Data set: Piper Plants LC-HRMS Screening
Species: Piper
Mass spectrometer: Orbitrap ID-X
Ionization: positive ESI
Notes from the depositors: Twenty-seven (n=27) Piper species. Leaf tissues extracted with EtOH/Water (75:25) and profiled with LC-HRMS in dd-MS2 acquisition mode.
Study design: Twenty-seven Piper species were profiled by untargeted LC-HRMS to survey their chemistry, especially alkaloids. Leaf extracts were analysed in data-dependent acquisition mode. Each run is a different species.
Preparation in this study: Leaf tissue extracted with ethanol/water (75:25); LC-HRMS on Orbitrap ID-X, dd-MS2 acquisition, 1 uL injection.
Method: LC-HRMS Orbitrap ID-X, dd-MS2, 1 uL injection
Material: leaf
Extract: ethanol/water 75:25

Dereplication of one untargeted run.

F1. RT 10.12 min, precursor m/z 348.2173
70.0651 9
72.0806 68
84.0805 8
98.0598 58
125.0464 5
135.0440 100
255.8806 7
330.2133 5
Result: The ion is C20H30NO4+. Likely class: Benzodioxoles.
Peak formulas, by exact mass: m/z 70.0651 C4H8N+; m/z 72.0806 C4H10N+; m/z 84.0805 C5H10N+; m/z 98.0598 C5H8NO+; m/z 135.0440 C8H7O2+

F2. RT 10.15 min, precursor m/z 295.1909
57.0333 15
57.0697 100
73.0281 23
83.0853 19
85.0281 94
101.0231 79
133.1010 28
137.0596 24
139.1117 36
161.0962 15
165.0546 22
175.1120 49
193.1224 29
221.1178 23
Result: The ion is C17H27O4+.
Peak formulas, by exact mass: m/z 57.0333 C3H5O+; m/z 57.0697 C4H9+; m/z 73.0281 C3H5O2+; m/z 83.0853 C6H11+; m/z 85.0281 C4H5O2+; m/z 101.0231 C4H5O3+ (C13H22O lost); m/z 133.1010 C10H13+ (C7H14O4 lost); m/z 137.0596 C8H9O2+ (C9H18O2 lost); m/z 139.1117 C9H15O+ (C8H12O3 lost); m/z 161.0962 C11H13O+ (C6H14O3 lost); m/z 165.0546 C9H9O3+ (C8H18O lost); m/z 175.1120 C12H15O+ (C5H12O3 lost); m/z 193.1224 C12H17O2+ (C5H10O2 lost); m/z 221.1178 C13H17O3+ (C4H10O lost)

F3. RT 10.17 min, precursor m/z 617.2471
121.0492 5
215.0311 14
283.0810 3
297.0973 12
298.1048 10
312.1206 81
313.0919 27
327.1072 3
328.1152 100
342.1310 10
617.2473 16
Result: Unknown.

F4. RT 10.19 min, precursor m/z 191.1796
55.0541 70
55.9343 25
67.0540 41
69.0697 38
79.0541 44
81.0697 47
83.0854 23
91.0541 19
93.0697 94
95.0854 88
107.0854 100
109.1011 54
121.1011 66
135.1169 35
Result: The ion is C14H23+.
Peak formulas, by exact mass: m/z 55.0541 C4H7+ (C10H16 lost); m/z 67.0540 C5H7+ (C9H16 lost); m/z 69.0697 C5H9+ (C9H14 lost); m/z 79.0541 C6H7+ (C8H16 lost); m/z 81.0697 C6H9+ (C8H14 lost); m/z 83.0854 C6H11+ (C8H12 lost); m/z 91.0541 C7H7+ (C7H16 lost); m/z 93.0697 C7H9+ (C7H14 lost); m/z 95.0854 C7H11+ (C7H12 lost); m/z 107.0854 C8H11+ (C6H12 lost); m/z 109.1011 C8H13+ (C6H10 lost); m/z 121.1011 C9H13+ (C5H10 lost); m/z 135.1169 C10H15+ (C4H8 lost)

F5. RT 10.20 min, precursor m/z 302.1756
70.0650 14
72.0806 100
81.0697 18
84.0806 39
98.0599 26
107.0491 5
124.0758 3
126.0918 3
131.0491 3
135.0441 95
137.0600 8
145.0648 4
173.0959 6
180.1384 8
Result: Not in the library, but it fragments like piperettine (O=C(CCCCC=Cc1ccc2c(c1)OCO2)N1CCCCC1) offset by -14.0157 = -CH2. Likely C18H23NO3, observed as [M+H]+. Probably one CH2 fewer (demethylated form or lower homolog); the site is not known. The formula is firmer than the structure.
Peak formulas, by exact mass: m/z 70.0650 C4H8N+; m/z 72.0806 C4H10N+; m/z 81.0697 C6H9+; m/z 84.0806 C5H10N+; m/z 98.0599 C5H8NO+; m/z 131.0491 C9H7O+ (C9H17NO2 lost); m/z 135.0441 C8H7O2+ (C10H17NO lost); m/z 137.0600 C8H9O2+ (C10H15NO lost); m/z 145.0648 C10H9O+ (C8H15NO2 lost); m/z 173.0959 C12H13O+ (C6H11NO2 lost); m/z 180.1384 C11H18NO+ (C7H6O2 lost)

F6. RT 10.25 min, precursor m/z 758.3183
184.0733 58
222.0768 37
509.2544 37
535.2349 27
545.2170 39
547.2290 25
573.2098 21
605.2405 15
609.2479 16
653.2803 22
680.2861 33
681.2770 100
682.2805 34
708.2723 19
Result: Unknown.

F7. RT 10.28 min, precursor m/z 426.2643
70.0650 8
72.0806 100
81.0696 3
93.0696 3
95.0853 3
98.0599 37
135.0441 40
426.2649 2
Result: Ion C26H36NO4+, likely [M+H]+ of C26H35NO4; structure open.
Peak formulas, by exact mass: m/z 70.0650 C4H8N+; m/z 72.0806 C4H10N+; m/z 98.0599 C5H8NO+; m/z 135.0441 C8H7O2+; m/z 426.2649 C26H36NO4+ (precursor)

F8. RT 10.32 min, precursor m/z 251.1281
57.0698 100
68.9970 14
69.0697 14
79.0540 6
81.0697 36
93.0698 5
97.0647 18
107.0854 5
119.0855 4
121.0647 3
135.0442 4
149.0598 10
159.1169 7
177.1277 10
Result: Ion C14H19O4+, likely [M+H]+ of C14H18O4; structure open.
Ranked candidates for C14H18O4 [M+H]+: 3,6-ditert-butylfuro[3,2-b]furan-2,5-dione, CC(C)(C)C1=C2OC(=O)C(C(C)(C)C)=C2OC1=O 0.10; 1,4-ditert-butylfuro[3,4-c]furan-3,6-dione, CC(C)(C)C1=C2C(=O)OC(C(C)(C)C)=C2C(=O)O1 0.07; C=CC1(C)COC(=O)C12OC(C(C)CC)=CC2=O 0.06; other 0.77
Peak formulas, by exact mass: m/z 57.0698 C4H9+ (C10H10O4 lost); m/z 68.9970 C3HO2+ (C11H18O2 lost); m/z 69.0697 C5H9+ (C9H10O4 lost); m/z 79.0540 C6H7+ (C8H12O4 lost); m/z 81.0697 C6H9+ (C8H10O4 lost); m/z 93.0698 C7H9+ (C7H10O4 lost); m/z 97.0647 C6H9O+ (C8H10O3 lost); m/z 107.0854 C8H11+ (C6H8O4 lost); m/z 135.0442 C8H7O2+ (C6H12O2 lost); m/z 149.0598 C9H9O2+ (C5H10O2 lost); m/z 159.1169 C12H15+ (C2H4O4 lost); m/z 177.1277 C12H17O+ (C2H2O3 lost)
